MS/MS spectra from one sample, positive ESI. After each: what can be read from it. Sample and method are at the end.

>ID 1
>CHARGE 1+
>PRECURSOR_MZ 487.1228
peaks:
107.0494  100 [C7H7O+];
367.0808  47 [C20H15O7+];
349.0698  16 [C20H13O6+];
327.0498  7 [C17H11O7+];
261.0391  7 [C13H9O6+];
487.1221  7 [C24H23O11+ precursor];
391.0810  5 [C22H15O7+ (C2H8O4 lost)];
285.0388  4;
433.0903  3
Assignment: Composition C24H23O11+; not identified further. Confidence 0.94. RT 235 s.

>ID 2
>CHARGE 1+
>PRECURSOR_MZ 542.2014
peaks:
255.0648  100 [C15H11O4+];
542.2017  63 [C28H32NO10+ precursor];
84.0813  15 [C5H10N+];
288.1436  15 [C13H22NO6+];
339.0178  11;
144.1019  5 [C7H14NO2+];
357.0275  5;
270.1326  3
Assignment: Likely formula C28H31NO10 ([M+H]+, ion C28H32NO10+). Likely class: Isoflavonoids. Confidence 0.97. RT 236 s.

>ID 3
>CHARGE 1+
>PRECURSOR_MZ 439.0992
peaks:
277.0468  100 [C15H10NaO4+];
259.0958  88 [C15H15O4+];
439.0990  61 [C21H20NaO9+ precursor];
241.0856  45 [C15H13O3+];
403.9495  7;
75.1035  6
Assignment: Composition C21H20NaO9+; not identified further. Confidence 1.00. RT 236 s.
Ranked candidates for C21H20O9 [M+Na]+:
- Daidzin, O=c1c(-c2ccc(O)cc2)coc2cc(OC3OC(CO)C(O)C(O)C3O)ccc12 0.10
- other 0.90

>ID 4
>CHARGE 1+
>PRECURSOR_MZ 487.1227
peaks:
107.0494  100 [C7H7O+];
367.0807  43 [C20H15O7+];
349.0694  13 [C20H13O6+];
261.0390  9 [C13H9O6+];
327.0496  8 [C17H11O7+];
487.1219  5 [C24H23O11+ precursor];
391.0820  3;
433.0907  3
Assignment: Composition C24H23O11+; not identified further. Confidence 0.94. RT 236 s.

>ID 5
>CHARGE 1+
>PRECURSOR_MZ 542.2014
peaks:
255.0648  100 [C15H11O4+];
542.2016  67 [C28H32NO10+ precursor];
84.0813  17 [C5H10N+];
288.1439  16 [C13H22NO6+];
339.0174  11;
144.1018  5 [C7H14NO2+];
357.0282  5
Assignment: Likely formula C28H31NO10 ([M+H]+, ion C28H32NO10+). Likely class: Isoflavonoids. Confidence 0.97. RT 237 s.

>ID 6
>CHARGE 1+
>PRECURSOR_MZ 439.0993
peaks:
259.0961  100 [C15H15O4+];
277.0470  58 [C15H10NaO4+];
241.0853  54 [C15H13O3+];
439.0999  35 [C21H20NaO9+ precursor];
192.1584  4;
145.9644  4;
275.9941  4;
67.1012  3;
52.9970  3
Assignment: Composition C21H20NaO9+; not identified further. Confidence 1.00. RT 237 s.
Ranked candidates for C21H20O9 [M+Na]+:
- Daidzin, O=c1c(-c2ccc(O)cc2)coc2cc(OC3OC(CO)C(O)C(O)C3O)ccc12 0.10
- other 0.90

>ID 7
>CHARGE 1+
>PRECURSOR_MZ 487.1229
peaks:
107.0494  100 [C7H7O+];
367.0809  44 [C20H15O7+];
349.0703  11 [C20H13O6+];
327.0493  9 [C17H11O7+];
261.0392  9 [C13H9O6+];
487.1218  8 [C24H23O11+ precursor];
433.0906  4 [C24H17O8+ (3 H2O lost)]
Assignment: Composition C24H23O11+; not identified further. Confidence 0.94. RT 238 s.

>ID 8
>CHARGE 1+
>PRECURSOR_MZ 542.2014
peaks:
255.0648  100 [C15H11O4+];
542.2018  71 [C28H32NO10+ precursor];
84.0812  17 [C5H10N+];
288.1439  15 [C13H22NO6+];
339.0175  11;
357.0275  7;
144.1019  6 [C7H14NO2+]
Assignment: Likely formula C28H31NO10 ([M+H]+, ion C28H32NO10+). Likely class: Isoflavonoids. Confidence 0.97. RT 238 s.

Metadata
Organism listed for the study: Viridiplantae
MS platform: Orbitrap Fusion
Setting: botanical garden, adult live plants
Data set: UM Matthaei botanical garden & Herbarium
